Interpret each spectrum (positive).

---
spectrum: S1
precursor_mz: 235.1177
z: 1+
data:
  173.0808: 100
  111.0443: 60  # C6H7O2+
  155.0702: 59
  217.1069: 50  # C10H17O5+
  101.0601: 35  # C5H9O2+
  129.0547: 27  # C6H9O3+
  83.0497: 13  # C5H7O+
  174.0841: 12
  147.0651: 9  # C6H11O4+
  89.0602: 8  # C4H9O2+
  218.1103: 8
  199.0964: 7  # C10H15O4+
  156.0736: 7
  107.0706: 5  # C4H11O3+
  112.0476: 5
  127.0755: 3
  102.0633: 2
  130.0580: 2
Annotation: Likely formula C10H18O6 ([M+H]+, ion C10H19O6+). Likely class: Hydroxy acids and derivatives. Confidence 1.00. Retention 1.9 min.
Chance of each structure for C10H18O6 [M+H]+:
- 6-[2-(2-hydroxyethoxy)ethoxy]-6-oxohexanoic acid, O=C(O)CCCCC(=O)OCCOCCO (52%)
- bis(2-hydroxyethyl) hexanedioate, O=C(CCCCC(=O)OCCO)OCCO (18%)
- something else (30%)

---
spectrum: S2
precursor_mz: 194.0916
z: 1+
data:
  177.0658: 100  # C9H9N2O2+
  135.0446: 33  # C8H7O2+
  177.1018: 27
  149.0709: 17
  178.0707: 10
  89.0603: 7
  135.0556: 7  # C7H7N2O+
  150.0553: 6  # C8H8NO2+
  188.9247: 5
  170.9736: 5
  106.0655: 5  # C7H8N+
  114.0918: 5
  159.0553: 4  # C9H7N2O+
  149.1071: 4
  141.9703: 4
  151.0865: 4
  121.0763: 4
  142.9787: 3
Annotation: Composition C9H12N3O2+; not identified further. Confidence 0.93. Retention 1.1 min.

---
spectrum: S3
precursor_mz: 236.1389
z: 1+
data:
  88.0762: 100  # C4H10NO+
  149.0710: 40
  213.9224: 33
  155.0702: 14
  114.0915: 12  # C6H12NO+
  169.9330: 7
  203.9383: 7
  158.1196: 6  # C8H16NO2+
  201.9230: 6
  192.0769: 6  # C9H10N3O2+
  214.0854: 6
  183.9148: 6
  88.0408: 5  # C3H6NO2+
  231.9370: 5
  177.0687: 5
  89.0805: 5
  163.0300: 5
  193.0998: 4
Annotation: Likely formula C12H17N3O2 ([M+H]+, ion C12H18N3O2+). Confidence 0.93. Retention 0.7 min.
Chance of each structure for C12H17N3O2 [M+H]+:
- N-(3-amino-4-methylphenyl)morpholine-4-carboxamide, Cc1ccc(NC(=O)N2CCOCC2)cc1N (23%)
- N-(5-amino-2-methylphenyl)morpholine-4-carboxamide, Cc1ccc(N)cc1NC(=O)N1CCOCC1 (5%)
- something else (72%)

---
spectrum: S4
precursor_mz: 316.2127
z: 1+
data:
  102.0918: 100  # C5H12NO+
  316.2119: 45  # C16H30NO5+ precursor
  123.1170: 22  # C9H15+
  123.0920: 11
  103.0950: 6
  81.0705: 6  # C6H9+
  124.0953: 5
  115.0392: 4  # C5H7O3+
  84.0814: 4
  128.1072: 4
  167.1178: 3
  193.0973: 2
  124.1202: 2
  114.0917: 2
  184.1696: 2
Annotation: Likely formula C16H29NO5 ([M+H]+, ion C16H30NO5+). Likely class: Fatty Acyls. Confidence 0.92. Retention 1.8 min.
Chance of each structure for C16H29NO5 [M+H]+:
- COC(=O)CCC(=O)OCCN1C(C)(C)CC(O)CC1(C)C (11%)
- CC1(C)CC(OC(=O)CCCC(=O)O)CC(C)(C)N1CCO (in silico) (3%)
- COC(=O)CCC(=O)OC1CC(C)(C)N(CCO)C(C)(C)C1 (in silico) (3%)
- something else (83%)

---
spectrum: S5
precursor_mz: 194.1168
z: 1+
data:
  194.1174: 100  # C11H16NO2+ precursor
  135.0441: 57  # C8H7O2+
  177.1023: 46
  149.0710: 17
  114.0916: 13  # C6H12NO+
  89.0603: 9
  170.9731: 8
  136.0492: 5
  149.1093: 5
  178.1056: 5
  188.9248: 5
  137.1141: 5
  177.0672: 5
  123.0936: 5
  106.0668: 4  # C7H8N+
  142.9786: 4
  107.0506: 4  # C7H7O+
  124.0775: 4  # C7H10NO+
Annotation: Composition C11H16NO2+; not identified further. Confidence 0.98. Retention 1.4 min.

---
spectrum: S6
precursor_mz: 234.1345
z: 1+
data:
  128.0707: 100
  100.0760: 50
  155.0701: 44
  111.0443: 42  # C6H7O2+
  173.0814: 40
  88.0761: 34
  217.1074: 21  # C10H17O5+
  149.0710: 19
  163.0298: 14
  86.0971: 13
  101.0603: 13  # C5H9O2+
  129.0548: 13  # C6H9O3+
  83.0505: 10  # C5H7O+
  214.0882: 8
  114.0927: 7
  129.0754: 6
  145.0771: 5
  89.0609: 4
Annotation: Composition C10H20NO5+; not identified further. Confidence 1.00. Retention 1.1 min.

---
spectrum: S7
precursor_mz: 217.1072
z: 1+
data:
  155.0701: 100
  173.0808: 87
  111.0443: 69  # C6H7O2+
  217.1069: 66  # C10H17O5+ precursor
  83.0497: 17  # C5H7O+
  129.0547: 15  # C6H9O3+
  101.0601: 15  # C5H9O2+
  156.0735: 11
  89.0602: 10  # C4H9O2+
  174.0841: 9
  199.0964: 9  # C10H15O4+
  112.0476: 5
  127.0755: 5  # C7H11O2+
  85.0653: 3
  89.0238: 3
  87.0446: 2
  113.0598: 2
  83.0861: 2
Annotation: Composition C10H17O5+; not identified further. Confidence 0.99. Retention 1.9 min.

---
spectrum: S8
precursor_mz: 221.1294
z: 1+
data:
  221.1286: 100  # C12H17N2O2+ precursor
  114.0916: 93  # C6H12NO+
  203.1209: 59
  149.0710: 46
  158.1179: 33
  205.1003: 29
  177.1044: 28  # C10H13N2O+
  178.1254: 28
  119.0507: 27  # C8H7O+
  150.0929: 24  # C9H12NO+
  199.0989: 23
  149.1092: 22  # C9H13N2+
  203.0839: 20
  123.0932: 20  # C7H11N2+
  120.0822: 20  # C8H10N+
  155.0722: 19
  163.0403: 17
  161.0721: 15  # C9H9N2O+
Annotation: Likely formula C12H16N2O2 ([M+H]+, ion C12H17N2O2+). Confidence 0.94. Retention 1.0 min.

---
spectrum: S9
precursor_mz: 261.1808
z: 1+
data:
  114.0916: 100  # C6H12NO+
  261.1806: 85  # C12H25N2O4+ precursor
  158.1175: 45  # C8H16NO2+
  155.0701: 9
  115.0949: 9
  112.0759: 6  # C6H10NO+
  100.0761: 5  # C5H10NO+
  159.1209: 5
  173.0807: 3
  174.1127: 2
Annotation: Likely formula C12H24N2O4 ([M+H]+, ion C12H25N2O4+). Confidence 0.97. Retention 1.2 min.
Chance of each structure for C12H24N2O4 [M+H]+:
- [O-][N+]1(CCOCCN2CCOCC2)CCOCC1 (in silico) (12%)
- something else (88%)

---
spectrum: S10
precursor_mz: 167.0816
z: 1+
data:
  149.0710: 100
  167.0815: 66  # C8H11N2O2+ precursor
  123.0918: 43  # C7H11N2+
  106.0655: 31  # C7H8N+
  124.0758: 22  # C7H10NO+
  150.0746: 10
  121.0762: 7  # C7H9N2+
  108.0685: 6
  84.9602: 5
  124.0951: 4
  79.0548: 3
  116.9660: 3
  107.0686: 3
  109.0651: 2
Annotation: Composition C8H11N2O2+; not identified further. Confidence 1.00. Retention 2.1 min.

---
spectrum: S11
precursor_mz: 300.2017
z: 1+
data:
  89.0602: 100  # C4H9O2+
  133.0860: 64  # C6H13O3+
  283.1749: 48  # C12H27O7+
  123.0918: 26
  158.1176: 24  # C8H16NO2+
  114.0916: 22
  177.1121: 20
  130.0499: 13
  284.1776: 8
  84.0450: 6
  192.1015: 5
  134.0911: 5
  147.0783: 5
  90.0645: 4
  239.1488: 4  # C10H23O6+
  195.1226: 4
  135.0572: 4
  109.0773: 4
Annotation: Composition C12H30NO7+; not identified further. Confidence 1.00. Retention 1.6 min.

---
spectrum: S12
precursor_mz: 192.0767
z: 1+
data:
  149.0709: 100
  192.0766: 44  # C9H10N3O2+ precursor
  175.0501: 37  # C9H7N2O2+
  147.0553: 21  # C8H7N2O+
  121.0761: 17  # C7H9N2+
  134.0475: 14
  106.0654: 10  # C7H8N+
  150.0745: 9
  124.0757: 9  # C7H10NO+
  175.0859: 7
  135.0440: 4  # C8H7O2+
  123.0917: 4
  132.0445: 3
  176.0539: 3
  170.9727: 3
  188.9243: 3
  107.0739: 3
  150.0562: 2
Annotation: Composition C9H10N3O2+; not identified further. Confidence 1.00. Retention 0.8 min.

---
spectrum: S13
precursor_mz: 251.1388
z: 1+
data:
  215.1178: 100  # C13H15N2O+
  123.0918: 79  # C7H11N2+
  233.1284: 55  # C13H17N2O2+
  205.1335: 49  # C12H17N2O+
  149.0709: 46
  216.1212: 20
  114.0917: 14  # C6H12NO+
  189.1389: 10  # C12H17N2+
  234.1311: 9
  187.1233: 9  # C12H15N2+
  158.1180: 7  # C8H16NO2+
  206.1370: 7
  124.0954: 6
  121.0777: 6  # C7H9N2+
  103.0758: 6  # C5H11O2+
  251.1405: 6  # C13H19N2O3+ precursor
  111.0455: 5  # C6H7O2+
  89.0610: 5
Annotation: Likely formula C13H18N2O3 ([M+H]+, ion C13H19N2O3+). Confidence 0.91. Retention 1.6 min.

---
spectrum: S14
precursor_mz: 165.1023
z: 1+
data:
  123.0916: 100  # C7H11N2+
  120.0809: 90  # C8H10N+
  165.1021: 75  # C9H13N2O+ precursor
  124.0758: 45  # C7H10NO+
  149.0708: 41
  145.1096: 26
  106.0654: 17  # C7H8N+
  158.1175: 14
  114.0916: 13
  100.0760: 10  # C5H10NO+
  124.0950: 9
  147.0915: 9  # C9H11N2+
  108.0684: 8
  121.0760: 4  # C7H9N2+
  121.0843: 4
  125.0791: 4
  107.0494: 4
  103.0545: 3
Annotation: Composition C9H13N2O+; not identified further. Confidence 0.97. Retention 0.6 min.

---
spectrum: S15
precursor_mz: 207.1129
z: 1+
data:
  149.0709: 100
  207.1129: 82  # C11H15N2O2+ precursor
  203.9383: 32
  123.0919: 26  # C7H11N2+
  106.0654: 18  # C7H8N+
  149.0607: 15
  124.0759: 15  # C7H10NO+
  189.1023: 15  # C11H13N2O+
  147.0554: 13  # C8H7N2O+
  166.0736: 12
  184.9695: 12
  163.1232: 12  # C10H15N2+
  185.9278: 11
  192.0767: 11
  191.0822: 10  # C10H11N2O2+
  121.0767: 9  # C7H9N2+
  103.0759: 9  # C5H11O2+
  114.0928: 8  # C6H12NO+
Annotation: Likely formula C11H14N2O2 ([M+H]+, ion C11H15N2O2+). Confidence 0.96. Retention 1.8 min.

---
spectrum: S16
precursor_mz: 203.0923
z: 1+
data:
  111.0444: 100  # C6H7O2+
  129.0547: 79  # C6H9O3+
  101.0601: 72  # C5H9O2+
  203.0940: 56  # C9H15O5+ precursor
  83.0497: 34  # C5H7O+
  175.0864: 31
  187.0503: 28
  178.0976: 25
  147.0653: 23  # C6H11O4+
  114.0915: 22
  161.0707: 15
  149.0728: 9
  123.0819: 7  # C8H11O+
  123.0931: 7
  112.0490: 7
  187.0887: 6
  102.0642: 6
  129.1393: 5
Annotation: Composition C9H15O5+; not identified further. Confidence 1.00. Retention 1.6 min.
Chance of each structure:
- 6-(2,3-dihydroxypropoxy)-6-oxohexanoic acid, O=C(O)CCCCC(=O)OCC(O)CO as [M+H-H2O]+ (9%)
- 6-(oxiran-2-ylmethoxy)-6-oxohexanoic acid, O=C(O)CCCCC(=O)OCC1CO1 as [M+H]+ (3%)
- O=C1CCCCC(=O)OCC(O)CO1 as [M+H]+ (in silico) (3%)
- something else (85%)

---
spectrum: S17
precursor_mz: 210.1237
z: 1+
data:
  193.0971: 100  # C10H13N2O2+
  175.0865: 68  # C10H11N2O+
  210.1236: 23  # C10H16N3O2+ precursor
  194.1005: 14
  149.0709: 13
  114.0916: 12  # C6H12NO+
  176.0901: 9
  160.0631: 7
  173.0815: 6
  192.0766: 6
  166.1099: 3
  147.0916: 3
  158.1175: 3
  167.1177: 3
  130.0652: 3
  111.0443: 3
  155.0702: 3
  148.0757: 3
Annotation: Likely formula C10H15N3O2 ([M+H]+, ion C10H16N3O2+). Confidence 1.00. Retention 0.5 min.

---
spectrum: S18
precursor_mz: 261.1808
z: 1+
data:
  114.0916: 100  # C6H12NO+
  261.1807: 74  # C12H25N2O4+ precursor
  158.1175: 43  # C8H16NO2+
  115.0949: 8
  112.0760: 6  # C6H10NO+
  155.0702: 5
  100.0761: 5  # C5H10NO+
  159.1209: 4
  174.1124: 2
Annotation: Likely formula C12H24N2O4 ([M+H]+, ion C12H25N2O4+). Confidence 0.97. Retention 0.7 min.
Chance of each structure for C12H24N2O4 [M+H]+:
- [O-][N+]1(CCOCCN2CCOCC2)CCOCC1 (in silico) (12%)
- something else (88%)

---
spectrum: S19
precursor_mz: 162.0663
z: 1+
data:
  119.0606: 100  # C7H7N2+
  139.9821: 52
  162.0661: 40  # C8H8N3O+ precursor
  116.9665: 26
  145.0396: 9  # C8H5N2O+
  80.9456: 8
  120.0641: 7
  92.0500: 5  # C6H6N+
  138.9857: 3
  117.0450: 3
  98.9560: 3
  140.9818: 3
Annotation: Likely formula C8H7N3O ([M+H]+, ion C8H8N3O+). Confidence 0.99. Retention 1.9 min.

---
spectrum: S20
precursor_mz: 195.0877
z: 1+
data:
  178.0611: 100  # C8H8N3O2+
  135.0570: 23  # C7H7N2O+
  161.0345: 11
  179.0648: 10
  149.0710: 8
  177.1021: 7
  114.0916: 6
  172.9924: 5
  135.0457: 5
  89.0602: 5
  144.9993: 4
  195.0915: 3
  136.0603: 2
  151.0885: 2
  130.9818: 2
Annotation: Composition C8H11N4O2+; not identified further. Confidence 1.00. Retention 0.6 min.
Chance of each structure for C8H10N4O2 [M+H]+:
- [3-(carbamoylamino)phenyl]urea, NC(=O)Nc1cccc(NC(N)=O)c1 (38%)
- 3-(2-carbamoylhydrazinyl)benzamide, NC(=O)NNc1cccc(C(N)=O)c1 (4%)
- something else (58%)

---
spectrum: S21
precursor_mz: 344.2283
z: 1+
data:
  89.0603: 100  # C4H9O2+ (piece *CCOCCO)
  133.0860: 71  # C6H13O3+ (piece *CCOCCOCCO)
  327.2013: 34  # C14H31O8+
  229.1910: 19
  177.1122: 18  # C8H17O4+ (piece *CCOCCOCCOCCO)
  158.1176: 14  # C8H16NO2+
  114.0917: 13
  328.2047: 7
  134.0894: 6
  90.0635: 5
  230.1944: 4
  239.1491: 4
  283.1750: 3
  87.0446: 3
  178.1154: 2
  159.1212: 2
Annotation: heptaethylene glycol, OCCOCCOCCOCCOCCOCCOCCO; C14H30O8, [M+NH4]+. No standard was run. Likely class: Organooxygen compounds. Confidence 0.94. Retention 1.9 min.
Chance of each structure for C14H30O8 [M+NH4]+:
- heptaethylene glycol, OCCOCCOCCOCCOCCOCCOCCO (94%)
- something else (6%)

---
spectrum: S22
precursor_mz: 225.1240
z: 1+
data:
  149.0710: 100
  114.0916: 54  # C6H12NO+
  225.1240: 46  # C11H17N2O3+ precursor
  167.1178: 40  # C9H15N2O+
  192.0766: 40
  207.1127: 37  # C11H15N2O2+
  209.1033: 32
  149.1074: 26  # C9H13N2+
  94.0657: 15  # C6H8N+
  106.0666: 15  # C7H8N+
  124.0759: 14  # C7H10NO+
  193.1003: 13
  158.1176: 13  # C8H16NO2+
  179.1181: 10  # C10H15N2O+
  150.0763: 9
  189.1055: 7
  121.0776: 7  # C7H9N2+
  139.0772: 7  # C8H11O2+
Annotation: Likely formula C11H16N2O3 ([M+H]+, ion C11H17N2O3+). Confidence 0.91. Retention 0.5 min.

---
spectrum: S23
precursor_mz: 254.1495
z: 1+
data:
  254.1497: 100  # C12H20N3O3+ precursor
  219.1127: 53  # C12H15N2O2+
  114.0916: 38  # C6H12NO+
  149.0710: 30
  175.0865: 27  # C10H11N2O+
  193.1000: 26
  236.1392: 23  # C12H18N3O2+
  237.1228: 21  # C12H17N2O3+
  158.1176: 20  # C8H16NO2+
  220.1161: 9
  178.0973: 9  # C9H12N3O+
  142.1227: 8  # C8H16NO+
  89.0602: 6
  114.1167: 6
  155.0701: 6
  201.1021: 6  # C12H13N2O+
  210.1261: 5
  174.0788: 5
Annotation: C12H20N3O3+ fits the precursor and fragments; [M+H]+ of C12H19N3O3. Structure not assigned. Retention 0.5 min.

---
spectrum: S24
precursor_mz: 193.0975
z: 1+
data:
  193.0972: 100  # C10H13N2O2+ precursor
  135.0441: 31  # C8H7O2+
  149.0710: 24
  175.0867: 22  # C10H11N2O+
  137.1124: 17
  106.0655: 11  # C7H8N+
  149.1072: 7  # C9H13N2+
  124.0759: 7  # C7H10NO+
  160.0633: 5
  121.0763: 4  # C7H9N2+
  170.9733: 4
  150.0745: 3
  177.0660: 3  # C9H9N2O2+
  89.0602: 3
  176.0919: 3
  109.9603: 2
  132.0827: 2  # C9H10N+
  134.0855: 2
Annotation: Composition C10H13N2O2+; not identified further. Confidence 0.97. Retention 2.0 min.

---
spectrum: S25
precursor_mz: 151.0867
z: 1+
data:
  108.0811: 100  # C7H10N+
  151.0866: 67  # C8H11N2O+ precursor
  134.0601: 33  # C8H8NO+
  93.0578: 14
  109.0844: 9
  106.0655: 8  # C7H8N+
  91.0548: 5  # C7H7+
  109.0652: 4
  135.0638: 4
Annotation: Composition C8H11N2O+; not identified further. Confidence 1.00. Retention 1.9 min.

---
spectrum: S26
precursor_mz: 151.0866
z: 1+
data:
  151.0865: 100  # C8H11N2O+ precursor
  106.0655: 63  # C7H8N+
  124.0758: 45  # C7H10NO+
  123.0918: 32  # C7H11N2+
  100.0761: 31
  133.0760: 17  # C8H9N2+
  108.0685: 16
  134.0601: 9  # C8H8NO+
  107.0684: 5
  131.0941: 4
  125.0792: 4
  136.0631: 3
  114.0916: 3
  79.0548: 3  # C6H7+
  128.9866: 3
  107.0495: 3  # C7H7O+
  144.1019: 2
  134.0795: 2
Annotation: Likely formula C8H10N2O ([M+H]+, ion C8H11N2O+). Confidence 0.98. Retention 0.6 min.

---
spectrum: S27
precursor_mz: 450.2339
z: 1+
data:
  155.0702: 100
  433.2066: 84  # C20H33O10+
  158.1175: 47  # C8H16NO2+
  114.0917: 37
  434.2091: 24
  173.0807: 22
  217.1070: 17  # C10H17O5+
  389.1811: 11  # C18H29O9+
  111.0444: 11  # C6H7O2+
  156.0758: 9
  83.0505: 4  # C5H7O+
  435.2211: 4
  127.0766: 4
  129.0559: 4
  433.1498: 3
  208.1031: 3
Annotation: Composition C20H36NO10+; not identified further. Confidence 0.98. Retention 1.9 min.

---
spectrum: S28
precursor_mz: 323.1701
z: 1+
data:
  217.1069: 100  # C10H17O5+
  173.0808: 61
  155.0702: 53
  114.0916: 34
  111.0444: 31  # C6H7O2+
  218.1105: 13
  129.0546: 11  # C6H9O3+
  199.0958: 10
  83.0505: 7  # C5H7O+
  101.0611: 6  # C5H9O2+
  174.0866: 6
  89.0611: 6  # C4H9O2+
  156.0760: 5
  261.1371: 5
  88.0768: 4
  279.1468: 3
  218.0933: 3
Annotation: Composition C14H27O8+; not identified further. Likely class: Fatty Acyls. Confidence 0.98. Retention 1.0 min.

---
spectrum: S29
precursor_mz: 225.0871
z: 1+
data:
  149.0709: 100
  203.0225: 40
  114.0916: 29
  121.0762: 29  # C7H9N2+
  192.0767: 22
  167.1203: 14
  185.0148: 14
  221.0330: 14
  124.0758: 13  # C7H10NO+
  209.1032: 10
  150.0746: 9
  207.1129: 8
  167.0817: 7  # C8H11N2O2+
  159.0331: 6
  149.1095: 4
  106.0667: 4  # C7H8N+
  179.1203: 4
  94.0665: 4
Annotation: Likely formula C10H12N2O4 ([M+H]+, ion C10H13N2O4+). Likely class: Benzene and substituted derivatives. Confidence 0.99. Retention 0.7 min.

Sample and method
Source: Homo sapiens
Mass spectrometer: Q Exactive
Preparation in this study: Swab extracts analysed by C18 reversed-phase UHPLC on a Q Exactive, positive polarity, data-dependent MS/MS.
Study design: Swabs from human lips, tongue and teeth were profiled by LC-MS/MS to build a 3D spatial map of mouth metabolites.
Material: mouth swab
Method: C18 RP-UHPLC, Q Exactive, positive mode
Title: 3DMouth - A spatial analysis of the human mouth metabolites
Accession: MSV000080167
